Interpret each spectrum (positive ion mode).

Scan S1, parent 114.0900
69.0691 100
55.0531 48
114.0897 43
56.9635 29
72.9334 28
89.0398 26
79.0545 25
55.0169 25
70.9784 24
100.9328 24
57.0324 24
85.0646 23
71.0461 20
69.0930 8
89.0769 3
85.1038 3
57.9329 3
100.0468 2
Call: Ion formula C6H12NO+; adduct and structure open. Retention 23.1 min.
Annotated peaks: 114.0897 precursor; 85.0646 C5H9O+; 79.0545 C6H7+; 69.0691 C5H9+; 57.0324 C3H5O+; 55.0531 C4H7+; 55.0169 C3H3O+

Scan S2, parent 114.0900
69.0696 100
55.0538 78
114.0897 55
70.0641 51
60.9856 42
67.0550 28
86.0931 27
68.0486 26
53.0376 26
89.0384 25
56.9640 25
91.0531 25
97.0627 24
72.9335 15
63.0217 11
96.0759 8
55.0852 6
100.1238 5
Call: Ion formula C6H12NO+; adduct and structure open. Retention 12.4 min.
Candidates for C6H11NO [M+H]+, with the chance of each: Caprolactam, OC1=NCCCCC1 0.10; other 0.90
Annotated peaks: 114.0897 precursor; 70.0641 C4H8N+; 69.0696 C5H9+; 68.0486 C4H6N+; 55.0538 C4H7+; 53.0376 C4H5+

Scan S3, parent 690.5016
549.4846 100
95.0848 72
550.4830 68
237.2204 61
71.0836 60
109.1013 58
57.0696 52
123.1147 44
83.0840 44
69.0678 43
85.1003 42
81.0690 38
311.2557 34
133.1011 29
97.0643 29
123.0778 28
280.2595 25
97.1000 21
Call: [M+H]+ of PE 32:1, C37H72NO8P (rule-based lipid annotation). Retention 29.2 min.
Annotated peaks: 549.4846 C35H65O4+; 311.2557 C19H35O3+; 280.2595 C18H34NO+; 237.2204 C16H29O+; 133.1011 C10H13+; 123.1147 C9H15+; 109.1013 C8H13+; 97.1000 C7H13+; 97.0643 C6H9O+; 95.0848 C7H11+; 85.1003 C6H13+; 83.0840 C6H11+; 81.0690 C6H9+; 57.0696 C4H9+

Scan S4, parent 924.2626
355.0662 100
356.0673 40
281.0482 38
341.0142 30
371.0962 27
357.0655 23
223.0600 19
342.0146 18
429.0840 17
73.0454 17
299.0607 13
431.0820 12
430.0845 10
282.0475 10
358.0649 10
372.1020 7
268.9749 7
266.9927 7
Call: Not annotated. Retention 36.5 min.

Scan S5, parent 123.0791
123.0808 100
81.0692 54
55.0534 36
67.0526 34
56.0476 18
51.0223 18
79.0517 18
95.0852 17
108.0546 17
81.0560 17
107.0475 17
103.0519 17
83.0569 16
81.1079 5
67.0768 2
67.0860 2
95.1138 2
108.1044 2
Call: Ion formula C8H11O+; adduct and structure open. Retention 37.1 min.
Candidates for C8H10O [M+H]+, with the chance of each: 1,2,3,5-tetrahydropentalen-2-ol, OC1CC2=CCC=C2C1 0.11; 4-methylbicyclo[3.2.0]hept-3-en-6-one, CC1=CCC2CC(=O)C12 0.08; 1-methyl-3-oxatricyclo[3.2.1.02,4]oct-2(4)-ene, CC12CCC(C1)C1=C2O1 0.05; other 0.76
Annotated peaks: 123.0808 precursor; 107.0475 C7H7O+; 95.0852 C7H11+; 81.0692 C6H9+; 67.0526 C5H7+; 55.0534 C4H7+; 51.0223 C4H3+

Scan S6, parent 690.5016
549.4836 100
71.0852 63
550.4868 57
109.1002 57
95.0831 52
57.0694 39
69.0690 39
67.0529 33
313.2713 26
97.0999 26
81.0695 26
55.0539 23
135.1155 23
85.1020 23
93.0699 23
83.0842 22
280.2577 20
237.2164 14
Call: PE 32:1, C37H72NO8P, [M+H]+; phosphatidylethanolamine by its class-specific fragments. Retention 32.9 min.
Annotated peaks: 549.4836 C35H65O4+; 313.2713 C19H37O3+; 135.1155 C10H15+; 109.1002 C8H13+; 97.0999 C7H13+; 93.0699 C7H9+; 83.0842 C6H11+; 81.0695 C6H9+; 71.0852 C5H11+; 69.0690 C5H9+; 67.0529 C5H7+; 57.0694 C4H9+; 55.0539 C4H7+

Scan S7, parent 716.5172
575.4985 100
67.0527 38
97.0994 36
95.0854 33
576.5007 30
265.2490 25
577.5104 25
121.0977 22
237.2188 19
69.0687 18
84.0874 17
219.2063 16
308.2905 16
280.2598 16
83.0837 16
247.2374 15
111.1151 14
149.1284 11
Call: PE 34:2, C39H74NO8P, [M+H]+; phosphatidylethanolamine by its class-specific fragments. Retention 30.5 min.
Annotated peaks: 577.5104 C37H69O4+; 575.4985 C37H67O4+; 308.2905 C20H38NO+; 280.2598 C18H34NO+; 265.2490 C18H33O+; 237.2188 C16H29O+; 111.1151 C8H15+; 97.0994 C7H13+; 95.0854 C7H11+; 69.0687 C5H9+; 67.0527 C5H7+

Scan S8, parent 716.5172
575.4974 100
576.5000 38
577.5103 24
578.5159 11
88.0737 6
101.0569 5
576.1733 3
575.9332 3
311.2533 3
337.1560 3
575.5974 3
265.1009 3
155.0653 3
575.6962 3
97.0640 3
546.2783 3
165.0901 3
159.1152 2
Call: Level 3: PE 34:2 | C39H74NO8P | [M+H]+. Only the total of carbons and double bonds is known. Retention 29.9 min.
Annotated peaks: 577.5103 C37H69O4+; 575.4974 C37H67O4+

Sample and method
Organism: Brachypodium distachyon
Acquired on: 6520 Quadrupole Time-of-Flight LC/MS
Run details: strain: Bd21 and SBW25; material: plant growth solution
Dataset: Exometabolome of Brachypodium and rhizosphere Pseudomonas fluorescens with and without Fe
